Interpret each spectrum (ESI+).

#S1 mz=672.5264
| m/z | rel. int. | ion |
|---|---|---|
| 89.060 | 100 | C4H9O2+ |
| 133.086 | 48 | C6H13O3+ |
| 177.112 | 11 | C8H17O4+ |
| 87.044 | 7 | C4H7O2+ |
Which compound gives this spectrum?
Ion C34H74NO11+, likely [M+NH4]+ of C34H70O11; structure open. Likely class: Organooxygen compounds. Retention time: 6.5 min.
Possible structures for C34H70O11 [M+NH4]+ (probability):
CCCCCCCCCCCCCCOCCOCCOCCOCCOCCOCCOCCOCCOCCOCCO (0.28)
CCCCCCCCCCCCC(C)OCCOCCOCCOCCOCCOCCOCCOCCOCCOCCO (in silico) (0.05)
none of these (0.67)

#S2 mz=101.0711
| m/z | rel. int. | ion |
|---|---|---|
| 59.061 | 100 | C2H7N2+ |
| 60.045 | 8 | C2H6NO+ |
| 74.097 | 6 |  |
| 101.071 | 6 | C4H9N2O+ precursor |
Identity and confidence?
Ion C4H9N2O+, likely [M+H]+ of C4H8N2O; structure open. Likely class: Carboxylic acids and derivatives. Retention time: 6.5 min.
Possible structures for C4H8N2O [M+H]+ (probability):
CC(=O)N(C)C=N (in silico) (0.20)
none of these (0.80)

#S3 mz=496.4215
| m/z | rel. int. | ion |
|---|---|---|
| 89.060 | 100 |  |
| 133.086 | 51 |  |
| 283.175 | 34 | C12H27O7+ |
| 177.113 | 11 |  |
| 195.123 | 5 | C8H19O5+ |
| 90.063 | 5 |  |
| 57.071 | 4 | C4H9+ |
What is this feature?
Ion C26H58NO7+, likely [M+NH4]+ of C26H54O7; structure open. Likely class: Organooxygen compounds. Retention time: 6.6 min.
Possible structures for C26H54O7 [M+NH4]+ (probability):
3,6,9,12,15,18-Hexaoxadotriacontan-1-ol, CCCCCCCCCCCCCCOCCOCCOCCOCCOCCOCCO (0.30)
CCCCCCCCCCCCC(C)OCCOCCOCCOCCOCCOCCO (in silico) (0.07)
none of these (0.63)

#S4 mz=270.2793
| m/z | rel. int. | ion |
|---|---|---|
| 270.279 | 100 | C17H36NO+ precursor |
| 158.154 | 35 | C9H20NO+ |
| 135.003 | 25 |  |
| 71.086 | 25 | C5H11+ |
| 57.070 | 19 | C4H9+ |
| 159.157 | 5 |  |
| 192.139 | 4 |  |
| 134.019 | 3 |  |
| 81.070 | 3 | C6H9+ |
| 73.091 | 3 |  |
Best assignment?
Ion C17H36NO+, likely [M+H]+ of C17H35NO; structure open. Retention time: 6.7 min.
Possible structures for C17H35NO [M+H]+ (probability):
N,N-bis(2-ethylhexyl)formamide, CCCCC(CC)CN(C=O)CC(CC)CCCC (0.24)
N-octylnonanamide, CCCCCCCCNC(=O)CCCCCCCC (0.06)
N,N-dioctylformamide, CCCCCCCCN(C=O)CCCCCCCC (0.04)
none of these (0.66)

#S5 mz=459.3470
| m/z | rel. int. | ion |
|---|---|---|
| 165.091 | 100 | C10H13O2+ |
| 149.096 | 16 | C10H13O+ |
| 205.123 | 15 | C13H17O2+ |
| 119.086 | 10 | C9H11+ |
| 81.070 | 10 | C6H9+ |
| 177.091 | 10 | C11H13O2+ |
| 166.095 | 9 |  |
| 109.101 | 9 | C8H13+ |
| 95.086 | 9 | C7H11+ |
| 191.107 | 8 | C12H15O2+ |
Annotation?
The ion is C29H47O4+. Likely class: Prenol lipids. Retention time: 6.7 min.

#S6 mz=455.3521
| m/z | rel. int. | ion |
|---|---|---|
| 455.352 | 100 | C30H47O3+ precursor |
| 437.342 | 12 | C30H45O2+ |
| 227.201 | 9 | C14H27O2+ |
| 91.892 | 9 |  |
| 256.264 | 7 |  |
| 89.060 | 7 |  |
| 362.876 | 6 |  |
| 149.948 | 5 |  |
| 155.107 | 5 | C9H15O2+ |
| 57.070 | 4 | C4H9+ |
Identity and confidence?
The ion is C30H47O3+. Retention time: 6.7 min.

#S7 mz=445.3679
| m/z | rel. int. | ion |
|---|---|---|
| 165.091 | 100 | C10H13O2+ |
| 69.070 | 20 | C5H9+ |
| 205.123 | 14 | C13H17O2+ |
| 83.086 | 13 | C6H11+ |
| 166.095 | 9 |  |
| 149.096 | 8 | C10H13O+ |
| 97.101 | 8 | C7H13+ |
| 427.357 | 8 | C29H47O2+ |
| 191.107 | 8 | C12H15O2+ |
| 203.107 | 7 | C13H15O2+ |
Best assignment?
Ion C29H49O3+, likely [M+H]+ of C29H48O3; structure open. Likely class: Prenol lipids. Retention time: 6.8 min.
Possible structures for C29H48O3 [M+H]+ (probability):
Cc1c(C)c2c(c(C)c1O)CC(=O)C(C)(CCCC(C)CCCC(C)CCCC(C)C)O2 (0.17)
Cc1c(C)c2c(c(C)c1O)CCC(C)(CCCC(C)CCCC(C)CCCC1(C)CO1)O2 (in silico) (0.06)
none of these (0.77)

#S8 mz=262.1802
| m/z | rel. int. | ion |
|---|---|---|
| 262.180 | 100 | C16H24NO2+ precursor |
| 58.066 | 28 | C3H8N+ |
| 90.977 | 10 |  |
| 80.948 | 9 |  |
| 189.091 | 5 | C12H13O2+ |
| 149.060 | 5 | C9H9O2+ |
| 59.989 | 5 |  |
Annotation?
The ion is C16H24NO2+. Retention time: 6.9 min.

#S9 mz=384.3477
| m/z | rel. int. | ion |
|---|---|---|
| 338.342 | 100 | C22H44NO+ |
| 83.086 | 31 | C6H11+ |
| 321.315 | 29 | C22H41O+ |
| 69.070 | 28 | C5H9+ |
| 97.101 | 27 | C7H13+ |
| 81.070 | 24 | C6H9+ |
| 95.086 | 23 | C7H11+ |
| 57.070 | 22 | C4H9+ |
| 111.117 | 21 | C8H15+ |
| 339.346 | 20 |  |
What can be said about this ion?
Ion C23H46NO3+, likely [M+H]+ of C23H45NO3; structure open. Retention time: 7.0 min.

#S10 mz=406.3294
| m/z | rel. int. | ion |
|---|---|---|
| 406.329 | 100 | C23H45NNaO3+ precursor |
| 360.324 | 72 | C22H43NNaO+ |
| 89.060 | 20 |  |
| 195.123 | 20 |  |
| 361.327 | 19 |  |
| 135.003 | 7 |  |
| 184.890 | 6 |  |
| 271.906 | 6 |  |
| 180.795 | 6 |  |
| 354.105 | 5 |  |
Annotation?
Ion C23H45NNaO3+, likely [M+Na]+ of C23H45NO3; structure open. Another ion of the same compound would help confirm this. Retention time: 7.0 min.

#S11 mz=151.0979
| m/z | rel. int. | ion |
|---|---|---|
| 151.098 | 100 | C7H11N4+ precursor |
| 111.079 | 89 |  |
| 110.071 | 54 | C5H8N3+ |
| 124.087 | 20 | C6H10N3+ |
| 109.076 | 19 | C6H9N2+ |
| 134.072 | 18 | C7H8N3+ |
| 89.060 | 16 |  |
| 112.087 | 15 | C5H10N3+ |
| 83.061 | 15 | C4H7N2+ |
| 124.076 | 14 |  |
What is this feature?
The ion is C7H11N4+. Retention time: 7.1 min.

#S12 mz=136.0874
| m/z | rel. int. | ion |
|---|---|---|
| 136.087 | 100 | C7H10N3+ precursor |
| 96.056 | 78 | C4H6N3+ |
| 95.060 | 49 | C5H7N2+ |
| 109.076 | 37 | C6H9N2+ |
| 68.050 | 25 | C4H6N+ |
| 96.068 | 24 |  |
| 110.072 | 23 | C5H8N3+ |
| 55.030 | 20 | C2H3N2+ |
| 83.061 | 15 | C4H7N2+ |
| 69.045 | 11 | C3H5N2+ |
Which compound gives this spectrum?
Best ion formula, uncertain: C7H10N3+. Retention time: 7.1 min.

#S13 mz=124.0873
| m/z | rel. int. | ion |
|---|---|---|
| 124.087 | 100 | C6H10N3+ precursor |
| 83.061 | 11 | C4H7N2+ |
| 107.061 | 4 | C6H7N2+ |
| 84.045 | 3 |  |
| 81.045 | 2 | C4H5N2+ |
| 56.050 | 1 | C3H6N+ |
What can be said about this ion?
The ion is C6H10N3+. Retention time: 7.1 min.

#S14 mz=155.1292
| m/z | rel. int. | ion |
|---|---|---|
| 110.071 | 100 | C5H8N3+ |
| 155.129 | 25 | C7H15N4+ precursor |
| 114.103 | 17 | C5H12N3+ |
| 69.045 | 15 | C3H5N2+ |
| 112.087 | 12 | C5H10N3+ |
| 72.081 | 9 | C4H10N+ |
| 97.076 | 6 | C5H9N2+ |
| 111.092 | 5 | C6H11N2+ |
| 113.108 | 5 | C6H13N2+ |
| 138.103 | 4 | C7H12N3+ |
Which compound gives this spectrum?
The ion is C7H15N4+. Retention time: 7.2 min.

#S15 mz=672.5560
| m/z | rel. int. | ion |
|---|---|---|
| 357.279 | 100 | C24H37O2+ |
| 358.283 | 31 |  |
| 339.269 | 14 | C24H35O+ |
| 109.101 | 14 | C8H13+ |
| 215.180 | 14 | C16H23+ |
| 95.086 | 14 | C7H11+ |
| 308.259 | 13 | C19H34NO2+ |
| 81.070 | 12 | C6H9+ |
| 105.070 | 12 | C8H9+ |
| 161.133 | 12 | C12H17+ |
What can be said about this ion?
Ion C42H74NO5+, likely [M+NH4]+ of C42H70O5; structure open. Likely class: Steroids and steroid derivatives. Retention time: 7.3 min.
Possible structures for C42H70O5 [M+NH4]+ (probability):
CCCCCC=CCC=CCCCCCCCC(=O)OC1CCC2(C)C(CCC3C2CC(O)C2(C)C(C(C)CCC(=O)O)CCC32)C1 (0.14)
CCCCCC=CCC=CCCCCCCCC(=O)OC1CCC2(C)C(C1)CC(O)C1C2CCC2(C)C(C(C)CCC(=O)O)CCC12 (in silico) (0.11)
none of these (0.75)

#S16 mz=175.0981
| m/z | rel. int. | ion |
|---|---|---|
| 135.079 | 100 | C7H9N3+• |
| 134.072 | 71 | C7H8N3+ |
| 82.053 | 36 |  |
| 175.098 | 35 | C9H11N4+ precursor |
| 95.060 | 33 | C5H7N2+ |
| 136.087 | 28 | C7H10N3+ |
| 135.067 | 28 | C6H7N4+ |
| 137.083 | 26 | C6H9N4+ |
| 161.082 | 25 | C8H9N4+ |
| 94.053 | 21 | C5H6N2+• |
Which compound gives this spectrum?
The ion is C9H11N4+. Retention time: 7.4 min.

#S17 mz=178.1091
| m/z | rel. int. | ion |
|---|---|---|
| 137.083 | 100 | C6H9N4+ |
| 95.060 | 30 | C5H7N2+ |
| 178.109 | 27 | C8H12N5+ precursor |
| 136.087 | 27 | C7H10N3+ |
| 161.082 | 27 | C8H9N4+ |
| 110.072 | 17 | C5H8N3+ |
| 96.056 | 13 | C4H6N3+ |
| 120.056 | 11 | C6H6N3+ |
| 68.050 | 7 | C4H6N+ |
| 97.076 | 6 | C5H9N2+ |
Identity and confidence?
The ion is C8H12N5+. Retention time: 7.4 min.

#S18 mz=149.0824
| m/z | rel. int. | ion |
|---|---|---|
| 67.029 | 100 | C3H3N2+ |
| 149.082 | 28 | C7H9N4+ precursor |
| 122.072 | 17 | C6H8N3+ |
| 108.068 | 11 | C6H8N2+• |
| 107.061 | 9 | C6H7N2+ |
| 108.056 | 8 | C5H6N3+ |
| 109.076 | 7 | C6H9N2+ |
| 140.082 | 6 |  |
Best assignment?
The ion is C7H9N4+. Retention time: 7.4 min.

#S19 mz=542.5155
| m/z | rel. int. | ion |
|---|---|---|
| 270.279 | 100 | C17H36NO+ |
| 524.505 | 96 | C33H66NO3+ |
| 252.269 | 93 | C17H34N+ |
| 60.045 | 54 | C2H6NO+ |
| 95.086 | 48 | C7H11+ |
| 81.070 | 36 | C6H9+ |
| 525.510 | 36 |  |
| 83.086 | 30 | C6H11+ |
| 69.070 | 30 | C5H9+ |
| 272.258 | 30 | C16H34NO2+ |
Which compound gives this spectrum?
Ion C33H68NO4+, likely [M+H]+ of C33H67NO4; structure open. Likely class: Sphingolipids. Retention time: 7.5 min.

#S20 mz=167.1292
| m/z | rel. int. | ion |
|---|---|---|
| 125.083 | 100 | C5H9N4+ |
| 124.087 | 12 | C6H10N3+ |
| 126.086 | 10 |  |
| 167.129 | 10 | C8H15N4+ precursor |
| 150.103 | 9 | C8H12N3+ |
| 122.072 | 8 | C6H8N3+ |
| 109.076 | 7 | C6H9N2+ |
| 59.061 | 6 | C2H7N2+ |
| 149.082 | 4 |  |
| 111.092 | 4 | C6H11N2+ |
Identity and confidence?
The ion is C8H15N4+. Retention time: 7.5 min.

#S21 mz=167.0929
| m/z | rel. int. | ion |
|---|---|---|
| 125.082 | 100 | C5H9N4+ |
| 124.087 | 14 | C6H10N3+ |
| 167.093 | 8 | C7H11N4O+ precursor |
| 126.086 | 8 |  |
| 149.082 | 7 | C7H9N4+ |
| 150.103 | 6 |  |
| 109.076 | 5 | C6H9N2+ |
| 122.072 | 5 | C6H8N3+ |
Which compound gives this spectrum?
The ion is C7H11N4O+. Likely class: Organonitrogen compounds. Retention time: 7.6 min.

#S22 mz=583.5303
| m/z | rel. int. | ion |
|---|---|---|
| 265.253 | 100 | C18H33O+ |
| 247.242 | 59 | C18H31+ |
| 283.264 | 51 | C18H35O2+ |
| 83.086 | 38 | C6H11+ |
| 135.117 | 34 | C10H15+ |
| 121.101 | 32 | C9H13+ |
| 97.101 | 31 | C7H13+ |
| 71.086 | 30 | C5H11+ |
| 81.070 | 29 | C6H9+ |
| 163.148 | 28 | C12H19+ |
Best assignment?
Ion C36H71O5+, likely [M+H]+ of C36H70O5; structure open. Likely class: Fatty Acyls. Retention time: 7.7 min.
Possible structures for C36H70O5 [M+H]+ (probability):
12-(12-hydroxyoctadecanoyloxy)octadecanoic acid, CCCCCCC(O)CCCCCCCCCCC(=O)OC(CCCCCC)CCCCCCCCCCC(=O)O (0.16)
12-(7-hydroxyoctadecanoyloxy)octadecanoic acid, CCCCCCCCCCCC(O)CCCCCC(=O)OC(CCCCCC)CCCCCCCCCCC(=O)O (0.05)
8-hydroxyoctadecanoyl 8-hydroxyoctadecanoate, CCCCCCCCCCC(O)CCCCCCC(=O)OC(=O)CCCCCCC(O)CCCCCCCCCC (0.03)
none of these (0.76)

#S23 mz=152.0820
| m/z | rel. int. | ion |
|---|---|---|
| 112.087 | 100 |  |
| 111.079 | 59 |  |
| 110.071 | 56 | C5H8N3+ |
| 136.087 | 42 |  |
| 111.092 | 29 |  |
| 95.060 | 26 | C5H7N2+ |
| 122.071 | 19 | C6H8N3+ |
| 134.072 | 17 | C7H8N3+ |
| 70.065 | 16 | C4H8N+ |
| 109.076 | 16 | C6H9N2+ |
Identity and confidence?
The ion is C7H10N3O+. Retention time: 7.8 min.

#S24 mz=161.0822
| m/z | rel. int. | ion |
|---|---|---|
| 121.064 | 100 | C6H7N3+• |
| 161.082 | 53 | C8H9N4+ precursor |
| 120.056 | 40 | C6H6N3+ |
| 122.071 | 26 | C6H8N3+ |
| 80.037 | 22 | C4H4N2+• |
| 79.029 | 21 | C4H3N2+ |
| 81.045 | 15 | C4H5N2+ |
| 82.053 | 15 |  |
| 123.079 | 15 |  |
| 54.034 | 13 | C3H4N+ |
What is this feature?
The ion is C8H9N4+. Retention time: 7.8 min.

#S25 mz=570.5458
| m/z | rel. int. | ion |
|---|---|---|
| 284.295 | 100 | C18H38NO+ |
| 266.285 | 61 | C18H36N+ |
| 552.536 | 58 | C35H70NO3+ |
| 60.045 | 33 | C2H6NO+ |
| 95.086 | 31 | C7H11+ |
| 81.070 | 30 | C6H9+ |
| 285.299 | 26 |  |
| 553.539 | 24 |  |
| 83.086 | 24 | C6H11+ |
| 268.264 | 20 | C17H34NO+ |
Identity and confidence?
Ion C35H72NO4+, likely [M+H]+ of C35H71NO4; structure open. Retention time: 8.0 min.

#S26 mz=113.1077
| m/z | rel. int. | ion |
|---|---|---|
| 71.061 | 100 | C3H7N2+ |
| 70.066 | 72 | C4H8N+ |
| 97.076 | 68 | C5H9N2+ |
| 96.081 | 54 | C6H10N+ |
| 113.107 | 36 | C6H13N2+ precursor |
| 56.050 | 35 | C3H6N+ |
| 95.060 | 31 |  |
| 68.050 | 23 | C4H6N+ |
| 85.076 | 21 | C4H9N2+ |
| 72.081 | 20 | C4H10N+ |
Best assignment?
Ion C6H13N2+, likely [M+H]+ of C6H12N2; structure open. Retention time: 8.1 min.

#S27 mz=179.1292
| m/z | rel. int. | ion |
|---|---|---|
| 137.083 | 100 | C6H9N4+ |
| 179.129 | 33 | C9H15N4+ precursor |
| 95.060 | 29 | C5H7N2+ |
| 161.082 | 22 |  |
| 138.103 | 18 | C7H12N3+ |
| 136.087 | 16 | C7H10N3+ |
| 122.072 | 15 | C6H8N3+ |
| 97.076 | 15 | C5H9N2+ |
| 139.098 | 14 | C6H11N4+ |
| 138.086 | 13 |  |
What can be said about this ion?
The ion is C9H15N4+. Retention time: 8.1 min.

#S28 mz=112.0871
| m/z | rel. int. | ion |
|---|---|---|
| 112.087 | 100 | C5H10N3+ precursor |
| 71.061 | 30 | C3H7N2+ |
| 70.065 | 19 | C4H8N+ |
| 95.060 | 10 | C5H7N2+ |
| 96.081 | 9 |  |
| 68.050 | 8 | C4H6N+ |
| 110.071 | 8 |  |
| 89.002 | 8 |  |
| 56.050 | 7 | C3H6N+ |
| 85.076 | 7 | C4H9N2+ |
Best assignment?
The ion is C5H10N3+. Retention time: 8.1 min.

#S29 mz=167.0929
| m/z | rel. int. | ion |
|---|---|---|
| 125.083 | 100 | C5H9N4+ |
| 124.087 | 18 | C6H10N3+ |
| 167.093 | 10 | C7H11N4O+ precursor |
| 126.086 | 8 |  |
| 149.082 | 8 | C7H9N4+ |
| 150.103 | 7 |  |
| 109.076 | 6 | C6H9N2+ |
| 122.072 | 6 | C6H8N3+ |
What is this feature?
The ion is C7H11N4O+. Retention time: 8.2 min.

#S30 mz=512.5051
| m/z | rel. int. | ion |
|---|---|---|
| 256.264 | 100 | C16H34NO+ |
| 283.264 | 91 | C18H35O2+ |
| 512.505 | 57 | C32H66NO3+ precursor |
| 257.268 | 16 |  |
| 284.268 | 14 |  |
| 88.076 | 12 | C4H10NO+ |
| 102.092 | 10 | C5H12NO+ |
| 57.071 | 9 | C4H9+ |
| 274.274 | 7 | C16H36NO2+ |
| 90.977 | 6 |  |
Identity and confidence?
The ion is C32H66NO3+. Retention time: 8.2 min.

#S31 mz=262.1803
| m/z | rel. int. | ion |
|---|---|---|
| 262.180 | 100 | C16H24NO2+ precursor |
| 58.066 | 26 | C3H8N+ |
| 57.070 | 6 | C4H9+ |
| 189.091 | 5 | C12H13O2+ |
| 245.154 | 3 | C16H21O2+ |
| 203.180 | 2 | C15H23+ |
| 147.117 | 2 | C11H15+ |
| 149.060 | 2 | C9H9O2+ |
| 206.118 | 1 | C12H16NO2+ |
| 176.144 | 1 | C12H18N+ |
Best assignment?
The ion is C16H24NO2+. Retention time: 8.3 min.

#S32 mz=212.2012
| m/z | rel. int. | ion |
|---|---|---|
| 212.201 | 100 | C13H26NO+ precursor |
| 170.191 | 67 | C11H24N+ |
| 97.101 | 66 | C7H13+ |
| 83.086 | 53 | C6H11+ |
| 69.070 | 37 | C5H9+ |
| 60.045 | 35 | C2H6NO+ |
| 55.055 | 22 | C4H7+ |
| 153.164 | 20 | C11H21+ |
| 137.096 | 17 |  |
| 111.117 | 14 | C8H15+ |
Identity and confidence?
The ion is C13H26NO+. Retention time: 8.3 min.

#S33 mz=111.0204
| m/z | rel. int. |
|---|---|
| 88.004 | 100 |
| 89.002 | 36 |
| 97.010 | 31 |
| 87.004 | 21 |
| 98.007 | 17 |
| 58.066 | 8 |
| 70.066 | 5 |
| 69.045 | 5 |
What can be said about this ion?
Unassigned. Retention time: 8.3 min.

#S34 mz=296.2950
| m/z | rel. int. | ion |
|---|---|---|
| 296.295 | 100 | C19H38NO+ precursor |
| 83.086 | 68 | C6H11+ |
| 80.948 | 56 |  |
| 69.070 | 52 | C5H9+ |
| 90.977 | 44 |  |
| 60.045 | 39 | C2H6NO+ |
| 97.101 | 37 | C7H13+ |
| 254.285 | 34 | C17H36N+ |
| 57.070 | 30 | C4H9+ |
| 111.117 | 25 | C8H15+ |
Identity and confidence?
The ion is C19H38NO+. Retention time: 8.3 min.

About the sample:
Species: Homo sapiens
MS platform: Q Exactive
Study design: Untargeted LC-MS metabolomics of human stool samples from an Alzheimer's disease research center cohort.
Material: stool
Project: U19 Stanford ADRC Samples
Tags: metabolomics, stool samples
Accession: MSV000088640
